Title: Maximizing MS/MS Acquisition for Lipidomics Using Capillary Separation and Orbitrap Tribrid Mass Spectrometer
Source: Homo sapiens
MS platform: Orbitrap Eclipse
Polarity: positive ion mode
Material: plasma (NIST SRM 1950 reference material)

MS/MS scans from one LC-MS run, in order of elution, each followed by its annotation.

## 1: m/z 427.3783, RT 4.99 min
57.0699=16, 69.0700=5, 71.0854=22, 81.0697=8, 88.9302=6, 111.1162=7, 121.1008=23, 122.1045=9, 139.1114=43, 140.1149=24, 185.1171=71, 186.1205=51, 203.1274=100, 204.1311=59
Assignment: Likely formula C26H50O4 ([M+H]+, ion C26H51O4+). Class: Fatty Acyls.
Structure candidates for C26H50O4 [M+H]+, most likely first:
  10% bis (2ethylhexyl) sebacate, CCCCC(CC)COC(=O)CCCCCCCCC(=O)OCC(CC)CCCC
  10% Dioctyl sebacate, CCCCCCCCOC(=O)CCCCCCCCC(=O)OCCCCCCCC
  3% bis(6-methylheptyl) decanedioate, CC(C)CCCCCOC(=O)CCCCCCCCC(=O)OCCCCCC(C)C
  77% none of these
Annotated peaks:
  203.1274: C10H19O4+
  185.1171: C10H17O3+
  139.1114: C9H15O+
  121.1008: C9H13+
  111.1162: C8H15+
  81.0697: C6H9+
  71.0854: C5H11+
  69.0700: C5H9+
  57.0699: C4H9+

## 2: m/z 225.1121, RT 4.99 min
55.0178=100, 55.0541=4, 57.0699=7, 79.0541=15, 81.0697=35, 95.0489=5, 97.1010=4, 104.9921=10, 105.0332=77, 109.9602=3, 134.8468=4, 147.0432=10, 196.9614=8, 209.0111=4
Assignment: Likely formula C12H16O4 ([M+H]+, ion C12H17O4+).
Structure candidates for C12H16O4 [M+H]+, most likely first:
  8% (2-prop-2-enoyloxycyclohexyl) prop-2-enoate, C=CC(=O)OC1CCCCC1OC(=O)C=C
  8% (4-prop-2-enoyloxycyclohexyl) prop-2-enoate, C=CC(=O)OC1CCC(OC(=O)C=C)CC1
  3% (3-prop-2-enoyloxycyclohexyl) prop-2-enoate, C=CC(=O)OC1CCCC(OC(=O)C=C)C1
  81% none of these
Annotated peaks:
  147.0432: C9H7O2+
  105.0332: C7H5O+
  97.1010: C7H13+
  95.0489: C6H7O+
  81.0697: C6H9+
  79.0541: C6H7+
  57.0699: C4H9+
  55.0178: C3H3O+

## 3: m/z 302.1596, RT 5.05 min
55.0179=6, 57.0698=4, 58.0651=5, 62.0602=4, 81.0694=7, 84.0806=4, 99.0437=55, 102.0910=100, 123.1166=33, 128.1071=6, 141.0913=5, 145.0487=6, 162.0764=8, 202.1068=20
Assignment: The ion is C14H24NO6+. Class: Carboxylic acids and derivatives.
Annotated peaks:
  202.1068: C9H16NO4+
  162.0764: C6H12NO4+
  145.0487: C6H9O4+
  141.0913: C8H13O2+
  128.1071: C7H14NO+
  123.1166: C9H15+
  102.0910: C5H12NO+
  99.0437: C5H7O2+
  84.0806: C5H10N+
  81.0694: C6H9+
  62.0602: C2H8NO+
  58.0651: C3H8N+
  57.0698: C4H9+
  55.0179: C3H3O+

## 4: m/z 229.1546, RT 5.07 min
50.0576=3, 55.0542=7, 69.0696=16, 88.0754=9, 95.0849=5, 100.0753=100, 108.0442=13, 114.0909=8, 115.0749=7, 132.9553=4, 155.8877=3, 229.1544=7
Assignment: Ion formula probably C11H21N2O3+.
Annotated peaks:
  229.1544: C11H21N2O3+ precursor
  115.0749: C6H11O2+
  114.0909: C6H12NO+
  108.0442: C6H6NO+
  100.0753: C5H10NO+
  95.0849: C7H11+
  88.0754: C4H10NO+
  69.0696: C5H9+
  55.0542: C4H7+

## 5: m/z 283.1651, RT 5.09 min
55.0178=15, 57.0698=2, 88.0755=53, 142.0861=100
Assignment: Ion formula probably C14H23N2O4+.
Annotated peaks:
  142.0861: C7H12NO2+
  88.0755: C4H10NO+
  55.0178: C3H3O+

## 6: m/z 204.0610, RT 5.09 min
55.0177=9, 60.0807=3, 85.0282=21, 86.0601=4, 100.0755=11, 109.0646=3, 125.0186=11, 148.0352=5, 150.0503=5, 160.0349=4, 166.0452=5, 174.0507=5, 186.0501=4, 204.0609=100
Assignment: Formula only (level 4): ion C6H10N3O5+; adduct uncertain.
Annotated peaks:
  204.0609: C6H10N3O5+ precursor
  186.0501: C6H8N3O4+
  174.0507: C5H8N3O4+
  166.0452: C3H8N3O5+
  160.0349: C4H6N3O4+
  150.0503: C3H8N3O4+
  148.0352: C3H6N3O4+
  100.0755: C5H10NO+
  86.0601: C4H8NO+
  85.0282: C4H5O2+
  60.0807: C3H10N+
  55.0177: C3H3O+

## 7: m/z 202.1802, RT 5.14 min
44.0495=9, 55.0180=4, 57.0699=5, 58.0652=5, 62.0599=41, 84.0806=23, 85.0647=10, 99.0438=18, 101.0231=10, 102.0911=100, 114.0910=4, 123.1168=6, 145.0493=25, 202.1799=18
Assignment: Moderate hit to 4-Hydroxy-1-(2-hydroxyethyl)-2,2,6,6-tetramethylpiperidine, CC1(C)CC(O)CC(C)(C)N1CCO; C11H23NO2 as [M+H]+. The formula is firmer than the structure.
Annotated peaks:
  202.1799: C11H24NO2+ precursor
  123.1168: C9H15+
  102.0911: C5H12NO+
  85.0647: C5H9O+
  84.0806: C5H10N+
  62.0599: C2H8NO+
  58.0652: C3H8N+
  57.0699: C4H9+
  44.0495: C2H6N+

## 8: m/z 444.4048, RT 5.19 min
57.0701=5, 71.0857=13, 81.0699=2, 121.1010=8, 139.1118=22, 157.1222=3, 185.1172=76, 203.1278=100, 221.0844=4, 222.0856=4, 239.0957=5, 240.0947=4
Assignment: The ion is C26H54NO4+. Class: Fatty Acyls.
Annotated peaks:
  203.1278: C10H19O4+
  185.1172: C10H17O3+
  139.1118: C9H15O+
  121.1010: C9H13+
  71.0857: C5H11+
  57.0701: C4H9+

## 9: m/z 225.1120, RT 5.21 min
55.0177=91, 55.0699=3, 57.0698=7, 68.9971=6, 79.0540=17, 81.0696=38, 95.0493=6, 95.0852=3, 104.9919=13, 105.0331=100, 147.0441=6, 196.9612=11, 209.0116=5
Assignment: Likely formula C12H16O4 ([M+H]+, ion C12H17O4+).
Structure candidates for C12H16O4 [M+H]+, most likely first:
  8% (2-prop-2-enoyloxycyclohexyl) prop-2-enoate, C=CC(=O)OC1CCCCC1OC(=O)C=C
  8% (4-prop-2-enoyloxycyclohexyl) prop-2-enoate, C=CC(=O)OC1CCC(OC(=O)C=C)CC1
  3% (3-prop-2-enoyloxycyclohexyl) prop-2-enoate, C=CC(=O)OC1CCCC(OC(=O)C=C)C1
  81% none of these
Annotated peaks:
  147.0441: C9H7O2+
  105.0331: C7H5O+
  95.0493: C6H7O+
  81.0696: C6H9+
  79.0540: C6H7+
  68.9971: C3HO2+
  57.0698: C4H9+
  55.0177: C3H3O+

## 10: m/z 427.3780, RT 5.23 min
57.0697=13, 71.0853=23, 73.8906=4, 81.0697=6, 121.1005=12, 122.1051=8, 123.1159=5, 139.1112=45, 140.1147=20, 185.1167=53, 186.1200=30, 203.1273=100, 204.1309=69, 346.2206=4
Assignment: Likely formula C26H50O4 ([M+H]+, ion C26H51O4+). Class: Fatty Acyls.
Structure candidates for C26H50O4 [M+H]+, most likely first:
  10% bis (2ethylhexyl) sebacate, CCCCC(CC)COC(=O)CCCCCCCCC(=O)OCC(CC)CCCC
  10% Dioctyl sebacate, CCCCCCCCOC(=O)CCCCCCCCC(=O)OCCCCCCCC
  3% bis(6-methylheptyl) decanedioate, CC(C)CCCCCOC(=O)CCCCCCCCC(=O)OCCCCCC(C)C
  77% none of these
Annotated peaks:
  203.1273: C10H19O4+
  185.1167: C10H17O3+
  139.1112: C9H15O+
  123.1159: C9H15+
  121.1005: C9H13+
  81.0697: C6H9+
  71.0853: C5H11+
  57.0697: C4H9+

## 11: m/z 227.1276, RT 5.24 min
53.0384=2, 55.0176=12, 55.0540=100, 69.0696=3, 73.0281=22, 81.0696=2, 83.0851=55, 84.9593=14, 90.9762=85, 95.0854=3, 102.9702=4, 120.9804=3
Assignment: Likely formula C12H18O4 ([M+H]+, ion C12H19O4+).
Structure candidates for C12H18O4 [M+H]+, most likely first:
  30% 1,6-Bis(acryloyloxy)hexane, C=CC(=O)OCCCCCCOC(=O)C=C
  8% (3-methyl-5-prop-2-enoyloxypentyl) prop-2-enoate, C=CC(=O)OCCC(C)CCOC(=O)C=C
  6% 5-prop-2-enoyloxyhexyl prop-2-enoate, C=CC(=O)OCCCCC(C)OC(=O)C=C
  5% 1-prop-2-enoyloxyhexyl prop-2-enoate, C=CC(=O)OC(CCCCC)OC(=O)C=C
  4% 2-prop-2-enoyloxyhexyl prop-2-enoate, C=CC(=O)OCC(CCCC)OC(=O)C=C
  47% none of these
Annotated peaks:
  83.0851: C6H11+
  73.0281: C3H5O2+
  55.0540: C4H7+
  55.0176: C3H3O+

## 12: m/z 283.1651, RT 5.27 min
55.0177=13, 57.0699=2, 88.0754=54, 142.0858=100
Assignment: Ion formula probably C14H23N2O4+.
Annotated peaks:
  142.0858: C7H12NO2+
  88.0754: C4H10NO+
  55.0177: C3H3O+
